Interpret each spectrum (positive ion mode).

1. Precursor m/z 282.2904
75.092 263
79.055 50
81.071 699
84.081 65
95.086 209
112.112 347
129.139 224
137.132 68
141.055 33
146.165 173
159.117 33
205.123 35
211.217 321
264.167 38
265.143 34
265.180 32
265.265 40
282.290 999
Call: Likely formula C17H35N3 ([M+H]+, ion C17H36N3+). Confidence 0.97. RT 539 s.
Peak formulas, by exact mass: 75.092 C3H11N2+; 79.055 C6H7+; 81.071 C6H9+; 84.081 C5H10N+ (C12H26N2 lost); 95.086 C7H11+ (C10H25N3 lost); 112.112 C7H14N+ (C10H22N2 lost); 129.139 C7H17N2+ (C10H19N lost); 137.132 C10H17+ (C7H19N3 lost); 146.165 C7H20N3+ (C10H16 lost); 211.217 C13H27N2+ (C4H9N lost); 265.265 C17H33N2+ (NH3 lost); 282.290 C17H36N3+ (precursor)
Candidates for C17H35N3 [M+H]+, with the chance of each: CC(C)=CCCC(C)=CCNCCCNCCCCN (in silico) (0.08); CC(C)=CCCC(C)=CCNCCCCNCCCN (in silico) (0.06); none of these (0.86)

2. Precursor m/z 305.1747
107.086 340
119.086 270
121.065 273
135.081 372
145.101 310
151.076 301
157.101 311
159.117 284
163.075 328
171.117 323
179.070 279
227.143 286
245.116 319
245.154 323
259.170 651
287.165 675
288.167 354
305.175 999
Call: Composition C18H25O4+; not identified further. Confidence 1.00. RT 541 s.
Peak formulas, by exact mass: 107.086 C8H11+ (C10H14O4 lost); 119.086 C9H11+ (C9H14O4 lost); 121.065 C8H9O+ (C10H16O3 lost); 135.081 C9H11O+ (C9H14O3 lost); 145.101 C11H13+ (C7H12O4 lost); 151.076 C9H11O2+ (C9H14O2 lost); 157.101 C12H13+ (C6H12O4 lost); 159.117 C12H15+ (C6H10O4 lost); 163.075 C10H11O2+ (C8H14O2 lost); 171.117 C13H15+ (C5H10O4 lost); 179.070 C10H11O3+ (C8H14O lost); 245.154 C16H21O2+ (C2H4O2 lost); 259.170 C17H23O2+ (CH2O2 lost); 287.165 C18H23O3+ (H2O lost); 305.175 C18H25O4+ (precursor)

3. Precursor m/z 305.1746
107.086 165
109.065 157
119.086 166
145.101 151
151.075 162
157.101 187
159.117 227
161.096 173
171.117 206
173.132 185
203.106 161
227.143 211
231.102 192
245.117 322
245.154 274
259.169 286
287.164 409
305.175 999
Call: Composition C18H25O4+; not identified further. Confidence 1.00. RT 535 s.
Peak formulas, by exact mass: 107.086 C8H11+ (C10H14O4 lost); 109.065 C7H9O+ (C11H16O3 lost); 119.086 C9H11+ (C9H14O4 lost); 145.101 C11H13+ (C7H12O4 lost); 151.075 C9H11O2+ (C9H14O2 lost); 157.101 C12H13+ (C6H12O4 lost); 159.117 C12H15+ (C6H10O4 lost); 161.096 C11H13O+ (C7H12O3 lost); 171.117 C13H15+ (C5H10O4 lost); 173.132 C13H17+ (C5H8O4 lost); 203.106 C13H15O2+ (C5H10O2 lost); 227.143 C16H19O+ (C2H6O3 lost); 231.102 C14H15O3+ (C4H10O lost); 245.117 C15H17O3+ (C3H8O lost); 245.154 C16H21O2+ (C2H4O2 lost); 287.164 C18H23O3+ (H2O lost); 305.175 C18H25O4+ (precursor)

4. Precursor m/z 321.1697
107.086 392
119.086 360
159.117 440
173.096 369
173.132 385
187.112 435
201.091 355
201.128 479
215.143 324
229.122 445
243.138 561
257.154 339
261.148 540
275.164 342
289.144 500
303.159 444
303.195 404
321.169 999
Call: Composition C18H25O5+; not identified further. Confidence 0.99. RT 542 s.
Peak formulas, by exact mass: 107.086 C8H11+; 119.086 C9H11+; 159.117 C12H15+ (C6H10O5 lost); 173.096 C12H13O+ (C6H12O4 lost); 173.132 C13H17+ (C5H8O5 lost); 187.112 C13H15O+ (C5H10O4 lost); 201.091 C13H13O2+ (C5H12O3 lost); 201.128 C14H17O+ (C4H8O4 lost); 229.122 C15H17O2+ (C3H8O3 lost); 243.138 C16H19O2+ (C2H6O3 lost); 257.154 C17H21O2+ (CH2O2 + H2O lost); 275.164 C17H23O3+ (CH2O2 lost); 289.144 C17H21O4+ (CH4O lost); 321.169 C18H25O5+ (precursor)

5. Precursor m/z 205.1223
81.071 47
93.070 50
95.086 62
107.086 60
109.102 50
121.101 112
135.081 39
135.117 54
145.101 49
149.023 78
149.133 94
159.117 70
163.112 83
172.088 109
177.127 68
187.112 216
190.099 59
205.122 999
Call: Composition C13H17O2+; not identified further. Confidence 0.99. RT 551 s.
Peak formulas, by exact mass: 81.071 C6H9+ (C7H8O2 lost); 93.070 C7H9+ (C6H8O2 lost); 95.086 C7H11+ (C6H6O2 lost); 107.086 C8H11+ (C5H6O2 lost); 109.102 C8H13+ (C5H4O2 lost); 121.101 C9H13+ (C4H4O2 lost); 135.081 C9H11O+ (C4H6O lost); 135.117 C10H15+ (C3H2O2 lost); 145.101 C11H13+ (C2H4O2 lost); 149.133 C11H17+ (C2O2 lost); 159.117 C12H15+ (CH2O2 lost); 163.112 C11H15O+ (C2H2O lost); 172.088 C12H12O+•; 177.127 C12H17O+ (CO lost); 187.112 C13H15O+ (H2O lost); 190.099 C12H14O2+•; 205.122 C13H17O2+ (precursor)

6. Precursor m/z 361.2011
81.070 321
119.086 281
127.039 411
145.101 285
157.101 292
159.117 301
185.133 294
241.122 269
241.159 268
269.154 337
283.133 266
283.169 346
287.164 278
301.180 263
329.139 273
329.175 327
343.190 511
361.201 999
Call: Composition C21H29O5+; not identified further. Confidence 1.00. RT 541 s.
Peak formulas, by exact mass: 81.070 C6H9+; 119.086 C9H11+; 127.039 C6H7O3+; 145.101 C11H13+; 157.101 C12H13+; 159.117 C12H15+; 185.133 C14H17+ (C7H12O5 lost); 241.159 C17H21O+ (C4H8O4 lost); 269.154 C18H21O2+ (C3H8O3 lost); 283.133 C18H19O3+ (C3H10O2 lost); 283.169 C19H23O2+ (C2H6O3 lost); 287.164 C18H23O3+ (C3H6O2 lost); 301.180 C19H25O3+ (C2H4O2 lost); 329.175 C20H25O4+ (CH4O lost); 343.190 C21H27O4+ (H2O lost); 361.201 C21H29O5+ (precursor)

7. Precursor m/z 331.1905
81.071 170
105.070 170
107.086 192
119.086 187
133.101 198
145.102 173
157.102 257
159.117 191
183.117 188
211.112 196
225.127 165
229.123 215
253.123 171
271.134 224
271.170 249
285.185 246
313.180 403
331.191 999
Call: Composition C20H27O4+; not identified further. Confidence 0.98. RT 542 s.
Peak formulas, by exact mass: 81.071 C6H9+; 105.070 C8H9+; 107.086 C8H11+; 119.086 C9H11+; 133.101 C10H13+ (C10H14O4 lost); 145.102 C11H13+ (C9H14O4 lost); 157.102 C12H13+ (C8H14O4 lost); 159.117 C12H15+ (C8H12O4 lost); 183.117 C14H15+ (C6H12O4 lost); 211.112 C15H15O+ (C5H12O3 lost); 225.127 C16H17O+ (C4H10O3 lost); 229.123 C15H17O2+ (C5H10O2 lost); 253.123 C17H17O2+ (C3H10O2 lost); 271.134 C17H19O3+ (C3H8O lost); 271.170 C18H23O2+ (C2H4O2 lost); 285.185 C19H25O2+ (CH2O2 lost); 313.180 C20H25O3+ (H2O lost); 331.191 C20H27O4+ (precursor)

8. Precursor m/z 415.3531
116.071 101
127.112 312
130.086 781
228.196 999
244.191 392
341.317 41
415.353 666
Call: Best ion formula, uncertain: C23H47N2O4+. Confidence 0.55. RT 540 s.
Peak formulas, by exact mass: 116.071 C5H10NO2+; 127.112 C8H15O+; 130.086 C6H12NO2+; 228.196 C13H26NO2+ (C10H21NO2 lost); 244.191 C13H26NO3+ (C10H21NO lost); 341.317 C20H41N2O2+ (C3H6O2 lost); 415.353 C23H47N2O4+ (precursor)

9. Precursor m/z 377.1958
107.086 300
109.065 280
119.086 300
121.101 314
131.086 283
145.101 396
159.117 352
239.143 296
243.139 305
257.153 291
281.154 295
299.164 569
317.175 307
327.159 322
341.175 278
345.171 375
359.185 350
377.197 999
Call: Likely formula C21H28O6 ([M+H]+, ion C21H29O6+). Confidence 0.87. RT 540 s.
Peak formulas, by exact mass: 107.086 C8H11+; 109.065 C7H9O+; 119.086 C9H11+; 121.101 C9H13+; 131.086 C10H11+; 145.101 C11H13+; 159.117 C12H15+; 239.143 C17H19O+ (C4H10O5 lost); 243.139 C16H19O2+ (C5H10O4 lost); 281.154 C19H21O2+ (C2H8O4 lost); 299.164 C19H23O3+ (C2H6O3 lost); 317.175 C19H25O4+ (C2H4O2 lost); 327.159 C20H23O4+ (CH6O2 lost); 341.175 C21H25O4+ (2 H2O lost); 345.171 C20H25O5+ (CH4O lost); 377.197 C21H29O6+ (precursor)

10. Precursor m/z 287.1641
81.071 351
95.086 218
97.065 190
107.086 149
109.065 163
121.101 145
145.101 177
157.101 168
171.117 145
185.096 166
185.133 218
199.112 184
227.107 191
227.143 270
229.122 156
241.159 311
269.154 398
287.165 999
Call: Composition C18H23O3+; not identified further. Confidence 1.00. RT 546 s.
Peak formulas, by exact mass: 81.071 C6H9+; 95.086 C7H11+ (C11H12O3 lost); 97.065 C6H9O+ (C12H14O2 lost); 107.086 C8H11+ (C10H12O3 lost); 109.065 C7H9O+ (C11H14O2 lost); 121.101 C9H13+ (C9H10O3 lost); 145.101 C11H13+ (C7H10O3 lost); 157.101 C12H13+ (C6H10O3 lost); 171.117 C13H15+ (C5H8O3 lost); 185.096 C13H13O+ (C5H10O2 lost); 185.133 C14H17+ (C4H6O3 lost); 199.112 C14H15O+ (C4H8O2 lost); 227.107 C15H15O2+ (C3H8O lost); 227.143 C16H19O+ (C2H4O2 lost); 241.159 C17H21O+ (CH2O2 lost); 269.154 C18H21O2+ (H2O lost); 287.165 C18H23O3+ (precursor)

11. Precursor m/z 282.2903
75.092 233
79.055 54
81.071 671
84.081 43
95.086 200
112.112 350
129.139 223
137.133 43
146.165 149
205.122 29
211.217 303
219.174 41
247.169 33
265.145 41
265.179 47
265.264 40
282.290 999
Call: Likely formula C17H35N3 ([M+H]+, ion C17H36N3+). Confidence 0.98. RT 545 s.
Peak formulas, by exact mass: 75.092 C3H11N2+; 79.055 C6H7+; 81.071 C6H9+; 84.081 C5H10N+ (C12H26N2 lost); 95.086 C7H11+ (C10H25N3 lost); 112.112 C7H14N+ (C10H22N2 lost); 129.139 C7H17N2+ (C10H19N lost); 137.133 C10H17+ (C7H19N3 lost); 146.165 C7H20N3+ (C10H16 lost); 211.217 C13H27N2+ (C4H9N lost); 265.264 C17H33N2+ (NH3 lost); 282.290 C17H36N3+ (precursor)
Candidates for C17H35N3 [M+H]+, with the chance of each: CC(C)=CCCC(C)=CCNCCCNCCCCN (in silico) (0.08); CC(C)=CCCC(C)=CCNCCCCNCCCN (in silico) (0.06); none of these (0.86)

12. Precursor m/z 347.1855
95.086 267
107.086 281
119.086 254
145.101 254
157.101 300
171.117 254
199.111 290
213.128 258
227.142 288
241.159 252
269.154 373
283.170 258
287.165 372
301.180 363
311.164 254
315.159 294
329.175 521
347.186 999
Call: Composition C20H27O5+; not identified further. Confidence 1.00. RT 544 s.
Peak formulas, by exact mass: 95.086 C7H11+; 107.086 C8H11+; 119.086 C9H11+; 145.101 C11H13+; 157.101 C12H13+ (C8H14O5 lost); 171.117 C13H15+ (C7H12O5 lost); 199.111 C14H15O+ (C6H12O4 lost); 213.128 C15H17O+ (C5H10O4 lost); 241.159 C17H21O+ (C3H6O4 lost); 269.154 C18H21O2+ (C2H6O3 lost); 283.170 C19H23O2+ (CH2O2 + H2O lost); 287.165 C18H23O3+ (C2H4O2 lost); 315.159 C19H23O4+ (CH4O lost); 329.175 C20H25O4+ (H2O lost); 347.186 C20H27O5+ (precursor)

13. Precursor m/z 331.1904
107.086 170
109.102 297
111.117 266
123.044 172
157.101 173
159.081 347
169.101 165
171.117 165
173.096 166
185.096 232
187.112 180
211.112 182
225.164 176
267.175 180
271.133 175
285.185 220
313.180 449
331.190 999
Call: Composition C20H27O4+; not identified further. Confidence 1.00. RT 536 s.
Peak formulas, by exact mass: 107.086 C8H11+; 109.102 C8H13+; 111.117 C8H15+; 123.044 C7H7O2+; 157.101 C12H13+ (C8H14O4 lost); 159.081 C11H11O+ (C9H16O3 lost); 169.101 C13H13+ (C7H14O4 lost); 171.117 C13H15+ (C7H12O4 lost); 173.096 C12H13O+ (C8H14O3 lost); 185.096 C13H13O+ (C7H14O3 lost); 187.112 C13H15O+ (C7H12O3 lost); 211.112 C15H15O+ (C5H12O3 lost); 225.164 C17H21+ (C3H6O4 lost); 267.175 C19H23O+ (CH2O2 + H2O lost); 271.133 C17H19O3+ (C3H8O lost); 285.185 C19H25O2+ (CH2O2 lost); 313.180 C20H25O3+ (H2O lost); 331.190 C20H27O4+ (precursor)

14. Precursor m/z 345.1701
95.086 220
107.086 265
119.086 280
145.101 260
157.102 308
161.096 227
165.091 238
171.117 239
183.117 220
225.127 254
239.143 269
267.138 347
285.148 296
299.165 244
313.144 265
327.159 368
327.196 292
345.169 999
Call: Composition C20H25O5+; not identified further. Confidence 1.00. RT 538 s.
Peak formulas, by exact mass: 95.086 C7H11+; 107.086 C8H11+; 119.086 C9H11+; 145.101 C11H13+; 157.102 C12H13+ (C8H12O5 lost); 161.096 C11H13O+ (C9H12O4 lost); 165.091 C10H13O2+ (C10H12O3 lost); 171.117 C13H15+ (C7H10O5 lost); 183.117 C14H15+ (C6H10O5 lost); 225.127 C16H17O+ (C4H8O4 lost); 239.143 C17H19O+ (C3H6O4 lost); 267.138 C18H19O2+ (C2H6O3 lost); 285.148 C18H21O3+ (C2H4O2 lost); 299.165 C19H23O3+ (CH2O2 lost); 313.144 C19H21O4+ (CH4O lost); 327.159 C20H23O4+ (H2O lost); 345.169 C20H25O5+ (precursor)

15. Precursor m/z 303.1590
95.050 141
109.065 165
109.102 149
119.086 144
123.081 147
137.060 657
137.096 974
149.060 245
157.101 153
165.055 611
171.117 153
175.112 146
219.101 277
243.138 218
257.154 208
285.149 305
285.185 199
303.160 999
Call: Composition C18H23O4+; not identified further. Confidence 1.00. RT 551 s.
Peak formulas, by exact mass: 95.050 C6H7O+; 109.065 C7H9O+ (C11H14O3 lost); 109.102 C8H13+ (C10H10O4 lost); 119.086 C9H11+ (C9H12O4 lost); 123.081 C8H11O+ (C10H12O3 lost); 137.060 C8H9O2+ (C10H14O2 lost); 137.096 C9H13O+ (C9H10O3 lost); 149.060 C9H9O2+ (C9H14O2 lost); 157.101 C12H13+ (C6H10O4 lost); 165.055 C9H9O3+ (C9H14O lost); 171.117 C13H15+ (C5H8O4 lost); 175.112 C12H15O+ (C6H8O3 lost); 219.101 C13H15O3+ (C5H8O lost); 243.138 C16H19O2+ (C2H4O2 lost); 257.154 C17H21O2+ (CH2O2 lost); 285.149 C18H21O3+ (H2O lost); 303.160 C18H23O4+ (precursor)

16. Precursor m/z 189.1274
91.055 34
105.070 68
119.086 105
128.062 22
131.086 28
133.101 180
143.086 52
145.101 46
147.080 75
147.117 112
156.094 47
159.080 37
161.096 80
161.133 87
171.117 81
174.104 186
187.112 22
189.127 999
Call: Composition C13H17O+; not identified further. Confidence 1.00. RT 549 s.
Peak formulas, by exact mass: 91.055 C7H7+ (C6H10O lost); 105.070 C8H9+ (C5H8O lost); 119.086 C9H11+ (C4H6O lost); 128.062 C10H8+•; 131.086 C10H11+ (C3H6O lost); 133.101 C10H13+ (C3H4O lost); 143.086 C11H11+ (C2H6O lost); 145.101 C11H13+ (C2H4O lost); 147.080 C10H11O+ (C3H6 lost); 147.117 C11H15+ (C2H2O lost); 156.094 C12H12+•; 159.080 C11H11O+ (C2H6 lost); 161.096 C11H13O+ (C2H4 lost); 161.133 C12H17+ (CO lost); 171.117 C13H15+ (H2O lost); 174.104 C12H14O+•; 189.127 C13H17O+ (precursor)

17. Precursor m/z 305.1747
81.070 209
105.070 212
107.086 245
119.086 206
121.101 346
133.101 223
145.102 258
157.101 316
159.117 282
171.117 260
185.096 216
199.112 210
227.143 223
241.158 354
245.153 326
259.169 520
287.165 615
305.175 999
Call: Composition C18H25O4+; not identified further. Confidence 1.00. RT 547 s.
Peak formulas, by exact mass: 81.070 C6H9+; 105.070 C8H9+; 107.086 C8H11+ (C10H14O4 lost); 119.086 C9H11+ (C9H14O4 lost); 121.101 C9H13+ (C9H12O4 lost); 133.101 C10H13+ (C8H12O4 lost); 145.102 C11H13+ (C7H12O4 lost); 157.101 C12H13+ (C6H12O4 lost); 159.117 C12H15+ (C6H10O4 lost); 171.117 C13H15+ (C5H10O4 lost); 185.096 C13H13O+ (C5H12O3 lost); 199.112 C14H15O+ (C4H10O3 lost); 227.143 C16H19O+ (C2H6O3 lost); 259.169 C17H23O2+ (CH2O2 lost); 287.165 C18H23O3+ (H2O lost); 305.175 C18H25O4+ (precursor)

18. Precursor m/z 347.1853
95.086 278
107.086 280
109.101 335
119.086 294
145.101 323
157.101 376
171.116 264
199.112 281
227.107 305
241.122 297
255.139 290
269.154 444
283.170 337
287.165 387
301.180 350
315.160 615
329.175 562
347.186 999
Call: Composition C20H27O5+; not identified further. Confidence 1.00. RT 550 s.
Peak formulas, by exact mass: 95.086 C7H11+; 107.086 C8H11+; 109.101 C8H13+; 119.086 C9H11+; 145.101 C11H13+; 157.101 C12H13+ (C8H14O5 lost); 171.116 C13H15+ (C7H12O5 lost); 199.112 C14H15O+ (C6H12O4 lost); 227.107 C15H15O2+ (C5H12O3 lost); 241.122 C16H17O2+ (C4H10O3 lost); 255.139 C17H19O2+ (C3H8O3 lost); 269.154 C18H21O2+ (C2H6O3 lost); 283.170 C19H23O2+ (CH2O2 + H2O lost); 287.165 C18H23O3+ (C2H4O2 lost); 301.180 C19H25O3+ (CH2O2 lost); 315.160 C19H23O4+ (CH4O lost); 329.175 C20H25O4+ (H2O lost); 347.186 C20H27O5+ (precursor)

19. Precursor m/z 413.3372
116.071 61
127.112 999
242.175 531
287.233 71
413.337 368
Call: Formula only (level 4): C23H44N2O4, [M+H]+. RT 551 s.
Peak formulas, by exact mass: 116.071 C5H10NO2+; 127.112 C8H15O+; 242.175 C13H24NO3+ (C10H21NO lost); 413.337 C23H45N2O4+ (precursor)

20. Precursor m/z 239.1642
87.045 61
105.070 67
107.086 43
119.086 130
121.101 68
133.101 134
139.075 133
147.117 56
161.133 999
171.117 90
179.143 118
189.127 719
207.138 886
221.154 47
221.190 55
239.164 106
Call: Composition C14H23O3+; not identified further. Confidence 1.00. RT 532 s.
Peak formulas, by exact mass: 87.045 C4H7O2+ (C10H16O lost); 105.070 C8H9+ (C6H14O3 lost); 107.086 C8H11+ (C6H12O3 lost); 119.086 C9H11+ (C5H12O3 lost); 121.101 C9H13+ (C5H10O3 lost); 133.101 C10H13+ (C4H10O3 lost); 139.075 C8H11O2+ (C6H12O lost); 147.117 C11H15+ (C3H8O3 lost); 161.133 C12H17+ (C2H6O3 lost); 171.117 C13H15+ (CH8O3 lost); 179.143 C12H19O+ (C2H4O2 lost); 189.127 C13H17O+ (CH6O2 lost); 207.138 C13H19O2+ (CH4O lost); 221.154 C14H21O2+ (H2O lost); 239.164 C14H23O3+ (precursor)

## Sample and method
Source given for the study: environmental samples
MS platform: Q Exactive
Preparation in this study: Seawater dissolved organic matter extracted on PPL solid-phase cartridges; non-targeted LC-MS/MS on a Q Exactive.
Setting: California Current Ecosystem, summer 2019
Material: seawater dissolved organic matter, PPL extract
Extract: PPL solid-phase extraction
Data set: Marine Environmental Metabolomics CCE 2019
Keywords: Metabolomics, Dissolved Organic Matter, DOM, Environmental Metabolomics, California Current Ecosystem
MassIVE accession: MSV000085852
